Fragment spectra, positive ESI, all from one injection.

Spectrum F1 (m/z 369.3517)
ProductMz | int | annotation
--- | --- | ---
95.0856 | 5 | C7H11+
109.1014 | 6 | C8H13+
135.1173 | 11 | C10H15+
147.1174 | 13 | C11H15+
149.1330 | 7 | C11H17+
161.1330 | 15 | C12H17+
175.1486 | 8 | C13H19+
189.1645 | 6 | C14H21+
203.1802 | 5 | C15H23+
215.1801 | 6 | C16H23+
243.2116 | 6 | C18H27+
257.2272 | 5 | C19H29+
259.2428 | 6 | C19H31+
369.3526 | 100 | C27H45+ precursor
Assignment: The ion is C27H45+. Likely class: Steroids and steroid derivatives. RT = 32.6 min

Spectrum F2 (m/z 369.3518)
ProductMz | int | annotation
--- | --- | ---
95.0854 | 5 | C7H11+
109.1013 | 6 | C8H13+
135.1172 | 10 | C10H15+
147.1172 | 13 | C11H15+
149.1328 | 7 | C11H17+
161.1328 | 15 | C12H17+
175.1485 | 7 | C13H19+
189.1642 | 5 | C14H21+
203.1799 | 5 | C15H23+
215.1799 | 6 | C16H23+
243.2112 | 7 | C18H27+
257.2269 | 5 | C19H29+
259.2426 | 6 | C19H31+
369.3523 | 100 | C27H45+ precursor
Assignment: The ion is C27H45+. Likely class: Steroids and steroid derivatives. RT = 31.6 min

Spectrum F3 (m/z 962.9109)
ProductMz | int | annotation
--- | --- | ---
549.4886 | 9 | C35H65O4+
577.5541 | 79 | C38H73O3+
578.3896 | 2 | 
605.7108 | 7 | 
633.6477 | 2 | 
635.6804 | 3 | 
661.7988 | 11 | 
663.6884 | 100 | 
689.7227 | 59 | 
691.7592 | 9 | 
927.1925 | 3 | 
927.8959 | 4 | 
945.9030 | 26 | 
Assignment: The ion is C61H120NO6+. Likely class: Glycerolipids. RT = 31.6 min

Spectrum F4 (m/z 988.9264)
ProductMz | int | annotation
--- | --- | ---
95.0859 | 20 | C7H11+
111.9810 | 13 | 
149.0145 | 18 | 
265.2511 | 21 | 
411.3247 | 13 | 
495.2716 | 12 | 
508.9745 | 12 | 
603.5367 | 50 | C39H71O4+
689.6448 | 100 | C45H85O4+
713.4335 | 14 | 
717.6879 | 20 | 
939.7719 | 13 | 
970.6319 | 25 | 
971.6266 | 22 | 
Assignment: Level 3: TG 60:2 | C63H118O6 | [M+NH4]+. RT = 31.7 min

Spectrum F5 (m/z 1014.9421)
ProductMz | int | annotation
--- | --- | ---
95.0857 | 15 | C7H11+
97.1016 | 9 | C7H13+
109.1019 | 6 | C8H13+
111.1174 | 6 | C8H15+
121.1022 | 7 | C9H13+
135.1177 | 8 | C10H15+
149.1313 | 5 | 
265.2532 | 13 | C18H33O+
377.3778 | 13 | C26H49O+
603.5377 | 58 | C39H71O4+
631.5736 | 6 | 
682.0380 | 6 | 
715.6616 | 100 | C47H87O4+
1014.9303 | 5 | 
Assignment: Level 3: TG 62:3 | C65H120O6 | [M+NH4]+. RT = 31.3 min

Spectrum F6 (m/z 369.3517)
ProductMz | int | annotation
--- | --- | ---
109.1013 | 7 | C8H13+
135.1171 | 10 | C10H15+
147.1171 | 12 | C11H15+
149.1327 | 7 | C11H17+
161.1328 | 14 | C12H17+
175.1485 | 7 | C13H19+
189.1644 | 5 | C14H21+
203.1798 | 4 | C15H23+
215.1797 | 5 | C16H23+
233.2270 | 4 | C17H29+
243.2111 | 6 | C18H27+
257.2271 | 5 | C19H29+
259.2426 | 5 | C19H31+
369.3522 | 100 | C27H45+ precursor
Assignment: The ion is C27H45+. Likely class: Steroids and steroid derivatives. RT = 31.7 min

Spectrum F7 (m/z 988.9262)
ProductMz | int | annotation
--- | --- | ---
95.0855 | 9 | C7H11+
107.9535 | 6 | 
109.1014 | 12 | C8H13+
120.0392 | 6 | 
121.1007 | 6 | C9H13+
149.1345 | 7 | 
197.7816 | 6 | 
225.9762 | 6 | 
265.2526 | 18 | C18H33O+
398.2501 | 7 | 
421.3265 | 6 | 
464.8365 | 6 | 
603.5375 | 54 | C39H71O4+
689.6451 | 100 | C45H85O4+
Assignment: triacylglycerol; TG 60:2; C63H118O6; [M+NH4]+. RT = 31.5 min

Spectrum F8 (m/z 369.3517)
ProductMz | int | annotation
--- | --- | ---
95.0855 | 5 | C7H11+
109.1014 | 7 | C8H13+
135.1173 | 11 | C10H15+
147.1173 | 13 | C11H15+
149.1329 | 7 | C11H17+
161.1329 | 15 | C12H17+
175.1486 | 8 | C13H19+
189.1645 | 5 | C14H21+
215.1801 | 6 | C16H23+
233.2272 | 4 | C17H29+
243.2115 | 6 | C18H27+
257.2273 | 5 | C19H29+
259.2427 | 6 | C19H31+
369.3526 | 100 | C27H45+ precursor
Assignment: The ion is C27H45+. Likely class: Steroids and steroid derivatives. RT = 32.8 min

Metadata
Species: Homo sapiens
Acquired on: LTQ Orbitrap Velos
This injection: strain: Huh7 cell line; dose: 5 uM; method: positive ion mode lipidomics, LC-MS/MS; time: 72 h; material: cultured cells (lipid extract)
Title: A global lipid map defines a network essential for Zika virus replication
Tags: lipidomics, Zika virus
